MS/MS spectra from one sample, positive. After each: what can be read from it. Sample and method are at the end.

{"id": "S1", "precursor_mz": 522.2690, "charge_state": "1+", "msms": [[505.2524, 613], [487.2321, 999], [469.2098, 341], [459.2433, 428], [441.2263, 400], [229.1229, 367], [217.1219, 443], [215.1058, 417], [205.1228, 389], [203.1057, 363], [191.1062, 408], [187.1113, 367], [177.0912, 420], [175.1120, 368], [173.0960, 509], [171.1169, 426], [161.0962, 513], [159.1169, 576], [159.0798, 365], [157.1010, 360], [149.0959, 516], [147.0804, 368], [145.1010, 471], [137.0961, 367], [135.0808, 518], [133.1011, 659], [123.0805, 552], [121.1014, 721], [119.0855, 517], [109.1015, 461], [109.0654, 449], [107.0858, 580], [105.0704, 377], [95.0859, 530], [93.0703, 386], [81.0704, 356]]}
Likely formula C27H36O9 ([M+NH4]+, ion C27H40NO9+). Confidence 0.94. It comes off at 514 s.

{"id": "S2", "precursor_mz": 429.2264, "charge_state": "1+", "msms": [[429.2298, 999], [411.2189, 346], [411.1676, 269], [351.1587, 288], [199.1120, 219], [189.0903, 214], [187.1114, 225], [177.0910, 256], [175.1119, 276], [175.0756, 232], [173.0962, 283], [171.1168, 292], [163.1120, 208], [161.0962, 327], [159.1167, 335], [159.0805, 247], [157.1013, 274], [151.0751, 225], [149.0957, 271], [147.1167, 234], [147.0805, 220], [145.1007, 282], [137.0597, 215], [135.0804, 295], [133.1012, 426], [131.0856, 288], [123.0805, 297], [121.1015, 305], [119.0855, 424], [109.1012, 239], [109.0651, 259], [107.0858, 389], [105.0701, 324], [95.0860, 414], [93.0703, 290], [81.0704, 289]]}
Composition C25H33O6+; not identified further. Confidence 0.99. It comes off at 515 s.

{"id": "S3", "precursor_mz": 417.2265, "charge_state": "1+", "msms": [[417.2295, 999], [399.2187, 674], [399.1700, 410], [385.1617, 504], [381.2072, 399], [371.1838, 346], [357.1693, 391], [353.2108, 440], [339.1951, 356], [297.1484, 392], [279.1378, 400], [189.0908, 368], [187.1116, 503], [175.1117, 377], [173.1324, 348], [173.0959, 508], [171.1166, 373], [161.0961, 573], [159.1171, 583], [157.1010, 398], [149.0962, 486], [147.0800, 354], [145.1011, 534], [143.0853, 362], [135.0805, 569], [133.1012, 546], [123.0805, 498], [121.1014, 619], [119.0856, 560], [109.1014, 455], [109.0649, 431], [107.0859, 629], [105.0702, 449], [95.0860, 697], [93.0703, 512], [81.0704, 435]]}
Composition C24H33O6+; not identified further. Confidence 1.00. It comes off at 515 s.

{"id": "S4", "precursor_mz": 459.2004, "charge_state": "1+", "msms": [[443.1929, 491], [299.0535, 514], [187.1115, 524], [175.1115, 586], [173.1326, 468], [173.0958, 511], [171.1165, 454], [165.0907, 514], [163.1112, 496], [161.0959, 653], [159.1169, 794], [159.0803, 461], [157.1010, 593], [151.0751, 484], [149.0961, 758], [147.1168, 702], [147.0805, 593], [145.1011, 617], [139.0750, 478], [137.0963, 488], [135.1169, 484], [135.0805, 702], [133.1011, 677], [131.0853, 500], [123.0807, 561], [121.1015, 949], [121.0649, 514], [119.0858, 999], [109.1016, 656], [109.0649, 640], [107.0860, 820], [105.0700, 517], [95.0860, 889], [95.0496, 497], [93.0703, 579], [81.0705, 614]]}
Composition C23H32NaO8+; not identified further. Another ion of the same compound would help confirm this. Confidence 0.92. It comes off at 517 s.

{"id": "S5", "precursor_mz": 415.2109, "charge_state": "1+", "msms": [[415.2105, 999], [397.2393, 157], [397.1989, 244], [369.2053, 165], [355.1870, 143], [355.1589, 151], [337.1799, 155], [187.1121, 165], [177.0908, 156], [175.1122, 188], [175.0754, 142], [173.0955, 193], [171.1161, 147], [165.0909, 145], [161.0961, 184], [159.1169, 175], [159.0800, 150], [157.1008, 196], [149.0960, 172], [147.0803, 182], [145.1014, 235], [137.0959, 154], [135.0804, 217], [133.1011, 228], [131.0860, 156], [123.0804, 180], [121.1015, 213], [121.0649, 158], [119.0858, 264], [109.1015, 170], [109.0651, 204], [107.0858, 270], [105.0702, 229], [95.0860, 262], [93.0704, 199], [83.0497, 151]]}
Composition C24H31O6+; not identified further. Confidence 1.00. It comes off at 523 s.

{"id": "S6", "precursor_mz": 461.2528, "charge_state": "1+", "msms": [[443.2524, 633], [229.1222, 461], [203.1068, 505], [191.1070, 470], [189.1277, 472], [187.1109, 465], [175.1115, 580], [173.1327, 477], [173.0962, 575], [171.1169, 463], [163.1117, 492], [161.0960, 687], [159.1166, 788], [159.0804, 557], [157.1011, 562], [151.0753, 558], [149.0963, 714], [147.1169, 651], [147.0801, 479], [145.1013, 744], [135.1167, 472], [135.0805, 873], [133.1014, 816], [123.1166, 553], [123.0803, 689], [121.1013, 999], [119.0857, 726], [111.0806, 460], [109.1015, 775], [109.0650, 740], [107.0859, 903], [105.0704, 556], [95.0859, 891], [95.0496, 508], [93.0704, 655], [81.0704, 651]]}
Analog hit: Atranone B | COC1=C(C(C)C)C2CC=C(C)C3OC(C)(O)C4C(=O)OC(=C(C)CCC2(C)OC1=O)C34 | [M+H]+ | delta +14.0157 | +CH2. Ion C26H37O7+, neutral C26H36O7. The scaffold is a hypothesis. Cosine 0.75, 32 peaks. It comes off at 526 s.

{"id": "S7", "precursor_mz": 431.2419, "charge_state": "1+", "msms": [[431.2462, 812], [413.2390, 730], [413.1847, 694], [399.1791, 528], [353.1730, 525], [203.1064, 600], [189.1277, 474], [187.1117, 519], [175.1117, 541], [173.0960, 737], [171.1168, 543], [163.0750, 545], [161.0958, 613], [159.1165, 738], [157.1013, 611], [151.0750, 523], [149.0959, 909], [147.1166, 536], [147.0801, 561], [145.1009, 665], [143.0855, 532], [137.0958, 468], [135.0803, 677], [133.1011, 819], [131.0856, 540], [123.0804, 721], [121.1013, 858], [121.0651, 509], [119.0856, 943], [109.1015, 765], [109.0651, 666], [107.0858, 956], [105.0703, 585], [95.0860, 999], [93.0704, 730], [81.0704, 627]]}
Level 3: related to the [M+H]+ ion of Bufarenogin, CC12CCC(O)CC1CCC1C2C(=O)C(O)C2(C)C(c3ccc(=O)oc3)CCC12O, with +CH2 (+14.0157 Da). Formula C25H34O6, [M+H]+. The link is tentative. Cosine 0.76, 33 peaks. It comes off at 535 s.

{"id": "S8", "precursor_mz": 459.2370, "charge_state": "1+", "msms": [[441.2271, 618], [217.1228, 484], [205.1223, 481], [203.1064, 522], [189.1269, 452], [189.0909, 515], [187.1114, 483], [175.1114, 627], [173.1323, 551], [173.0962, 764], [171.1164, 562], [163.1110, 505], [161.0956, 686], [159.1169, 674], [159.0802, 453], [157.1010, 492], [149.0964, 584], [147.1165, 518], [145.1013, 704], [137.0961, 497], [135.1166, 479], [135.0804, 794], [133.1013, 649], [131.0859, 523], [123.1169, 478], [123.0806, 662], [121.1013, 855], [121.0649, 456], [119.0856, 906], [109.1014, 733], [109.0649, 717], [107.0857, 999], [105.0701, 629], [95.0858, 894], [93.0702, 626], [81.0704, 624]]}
Composition C26H35O7+; not identified further. Confidence 0.99. It comes off at 538 s.

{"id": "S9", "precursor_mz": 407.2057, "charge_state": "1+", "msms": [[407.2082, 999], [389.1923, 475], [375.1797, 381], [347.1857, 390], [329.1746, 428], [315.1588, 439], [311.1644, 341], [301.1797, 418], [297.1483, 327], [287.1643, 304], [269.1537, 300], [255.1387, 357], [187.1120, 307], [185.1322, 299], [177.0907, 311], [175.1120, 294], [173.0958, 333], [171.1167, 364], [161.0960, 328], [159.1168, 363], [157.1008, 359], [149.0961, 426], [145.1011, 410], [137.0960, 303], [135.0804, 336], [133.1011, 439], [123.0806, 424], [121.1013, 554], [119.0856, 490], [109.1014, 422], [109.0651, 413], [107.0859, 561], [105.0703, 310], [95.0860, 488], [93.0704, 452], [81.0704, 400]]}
Likely formula C22H30O7 ([M+H]+, ion C22H31O7+). Class: Prenol lipids. Confidence 0.86. It comes off at 539 s.

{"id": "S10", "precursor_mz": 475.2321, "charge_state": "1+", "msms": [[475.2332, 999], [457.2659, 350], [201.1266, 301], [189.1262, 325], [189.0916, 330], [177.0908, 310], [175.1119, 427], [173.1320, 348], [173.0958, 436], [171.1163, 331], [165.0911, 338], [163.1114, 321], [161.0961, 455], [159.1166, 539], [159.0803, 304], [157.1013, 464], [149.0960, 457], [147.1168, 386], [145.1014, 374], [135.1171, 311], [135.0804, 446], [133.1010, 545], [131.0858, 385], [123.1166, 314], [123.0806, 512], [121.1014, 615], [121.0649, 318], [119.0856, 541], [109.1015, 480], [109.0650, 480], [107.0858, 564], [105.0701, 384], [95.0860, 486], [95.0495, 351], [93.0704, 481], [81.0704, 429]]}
Composition C26H35O8+; not identified further. Confidence 1.00. It comes off at 540 s.

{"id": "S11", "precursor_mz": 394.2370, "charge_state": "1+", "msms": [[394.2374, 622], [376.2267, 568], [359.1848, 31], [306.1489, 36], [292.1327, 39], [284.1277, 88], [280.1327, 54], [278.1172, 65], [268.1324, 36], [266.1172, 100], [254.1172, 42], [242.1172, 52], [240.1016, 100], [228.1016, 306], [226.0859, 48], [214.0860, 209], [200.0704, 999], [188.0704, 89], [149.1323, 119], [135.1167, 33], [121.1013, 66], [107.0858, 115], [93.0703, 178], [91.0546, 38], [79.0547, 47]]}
Composition C25H32NO3+; not identified further. Confidence 1.00. It comes off at 544 s.

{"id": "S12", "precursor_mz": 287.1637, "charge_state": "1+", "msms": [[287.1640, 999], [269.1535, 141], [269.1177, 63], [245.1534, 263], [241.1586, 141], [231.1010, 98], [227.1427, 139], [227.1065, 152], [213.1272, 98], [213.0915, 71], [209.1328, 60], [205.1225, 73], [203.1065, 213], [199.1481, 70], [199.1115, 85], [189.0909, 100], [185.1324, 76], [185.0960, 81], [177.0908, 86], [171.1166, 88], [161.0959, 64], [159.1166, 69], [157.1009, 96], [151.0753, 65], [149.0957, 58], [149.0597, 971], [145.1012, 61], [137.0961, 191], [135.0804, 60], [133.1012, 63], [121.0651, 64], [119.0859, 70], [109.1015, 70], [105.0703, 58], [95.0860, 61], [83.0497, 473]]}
Composition C18H23O3+; not identified further. Confidence 1.00. It comes off at 549 s.

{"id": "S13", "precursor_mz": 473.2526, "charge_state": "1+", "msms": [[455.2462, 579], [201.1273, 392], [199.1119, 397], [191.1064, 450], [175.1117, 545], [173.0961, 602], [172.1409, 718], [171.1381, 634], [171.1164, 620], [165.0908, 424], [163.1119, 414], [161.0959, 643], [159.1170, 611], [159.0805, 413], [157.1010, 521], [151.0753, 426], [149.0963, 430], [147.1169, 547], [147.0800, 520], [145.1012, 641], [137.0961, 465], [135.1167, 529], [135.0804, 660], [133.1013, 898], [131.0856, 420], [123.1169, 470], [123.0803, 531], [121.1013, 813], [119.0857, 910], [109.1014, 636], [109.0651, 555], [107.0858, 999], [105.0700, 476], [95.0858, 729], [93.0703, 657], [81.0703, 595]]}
Composition C27H37O7+; not identified further. Confidence 1.00. It comes off at 552 s.

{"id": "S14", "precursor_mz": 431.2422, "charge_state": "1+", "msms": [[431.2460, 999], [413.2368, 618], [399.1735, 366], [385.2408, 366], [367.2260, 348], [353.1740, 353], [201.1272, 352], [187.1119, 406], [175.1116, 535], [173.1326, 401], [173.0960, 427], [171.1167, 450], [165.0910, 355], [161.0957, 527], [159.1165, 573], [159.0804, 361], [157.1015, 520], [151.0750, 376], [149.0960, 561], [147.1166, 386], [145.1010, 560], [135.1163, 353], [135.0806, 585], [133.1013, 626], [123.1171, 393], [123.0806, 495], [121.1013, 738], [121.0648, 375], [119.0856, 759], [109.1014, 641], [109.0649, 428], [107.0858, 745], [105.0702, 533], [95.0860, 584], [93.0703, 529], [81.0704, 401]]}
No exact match. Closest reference: Bufarenogin, CC12CCC(O)CC1CCC1C2C(=O)C(O)C2(C)C(c3ccc(=O)oc3)CCC12O ([M+H]+ 417.2272), shifted by +14.0157 (+CH2). So [M+H]+ of C25H34O6. The scaffold is a hypothesis. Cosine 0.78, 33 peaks. It comes off at 556 s.

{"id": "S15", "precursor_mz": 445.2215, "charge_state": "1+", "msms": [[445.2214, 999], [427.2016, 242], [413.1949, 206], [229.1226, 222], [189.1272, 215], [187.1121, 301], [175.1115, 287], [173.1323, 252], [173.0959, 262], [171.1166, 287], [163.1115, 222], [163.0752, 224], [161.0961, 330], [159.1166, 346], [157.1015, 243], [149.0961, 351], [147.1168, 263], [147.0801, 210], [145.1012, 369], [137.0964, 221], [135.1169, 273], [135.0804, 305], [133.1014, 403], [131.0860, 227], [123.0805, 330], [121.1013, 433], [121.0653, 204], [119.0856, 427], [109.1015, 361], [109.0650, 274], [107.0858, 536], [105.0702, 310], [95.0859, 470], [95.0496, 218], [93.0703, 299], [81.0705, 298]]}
Composition C25H33O7+; not identified further. Confidence 1.00. It comes off at 561 s.

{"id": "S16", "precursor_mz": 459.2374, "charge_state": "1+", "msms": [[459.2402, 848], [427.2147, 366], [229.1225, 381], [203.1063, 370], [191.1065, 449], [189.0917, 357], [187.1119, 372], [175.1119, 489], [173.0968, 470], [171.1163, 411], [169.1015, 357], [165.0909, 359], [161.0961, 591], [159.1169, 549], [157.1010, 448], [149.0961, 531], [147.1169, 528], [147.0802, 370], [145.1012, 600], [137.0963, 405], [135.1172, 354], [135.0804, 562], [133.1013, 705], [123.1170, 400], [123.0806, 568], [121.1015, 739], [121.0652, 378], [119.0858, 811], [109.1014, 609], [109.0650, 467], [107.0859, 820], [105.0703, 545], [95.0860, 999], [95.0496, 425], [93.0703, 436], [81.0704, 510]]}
Composition C26H35O7+; not identified further. Confidence 1.00. It comes off at 570 s.

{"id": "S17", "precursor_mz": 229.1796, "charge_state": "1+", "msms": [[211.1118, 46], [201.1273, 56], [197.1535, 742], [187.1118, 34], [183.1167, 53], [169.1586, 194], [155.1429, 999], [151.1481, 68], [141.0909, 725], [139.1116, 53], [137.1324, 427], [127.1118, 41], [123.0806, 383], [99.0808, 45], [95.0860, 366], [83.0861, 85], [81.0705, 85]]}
Likely formula C13H24O3 ([M+H]+, ion C13H25O3+). Confidence 0.99. It comes off at 572 s.

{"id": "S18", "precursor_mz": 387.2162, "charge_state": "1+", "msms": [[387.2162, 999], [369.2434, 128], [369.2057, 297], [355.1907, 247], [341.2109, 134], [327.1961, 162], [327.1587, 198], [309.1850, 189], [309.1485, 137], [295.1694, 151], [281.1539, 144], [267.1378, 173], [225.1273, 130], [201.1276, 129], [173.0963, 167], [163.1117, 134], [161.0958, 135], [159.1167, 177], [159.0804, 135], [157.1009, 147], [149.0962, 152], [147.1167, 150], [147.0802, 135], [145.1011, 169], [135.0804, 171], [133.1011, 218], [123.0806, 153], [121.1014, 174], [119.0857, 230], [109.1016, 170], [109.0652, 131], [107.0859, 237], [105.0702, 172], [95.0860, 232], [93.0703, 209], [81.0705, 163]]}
Composition C23H31O5+; not identified further. Confidence 1.00. It comes off at 575 s.

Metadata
Source given for the study: environmental samples
Acquired on: Q Exactive
Preparation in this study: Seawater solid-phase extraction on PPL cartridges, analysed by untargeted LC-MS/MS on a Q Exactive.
Extract: PPL solid-phase extraction
Material: coastal sea water DOM
Study: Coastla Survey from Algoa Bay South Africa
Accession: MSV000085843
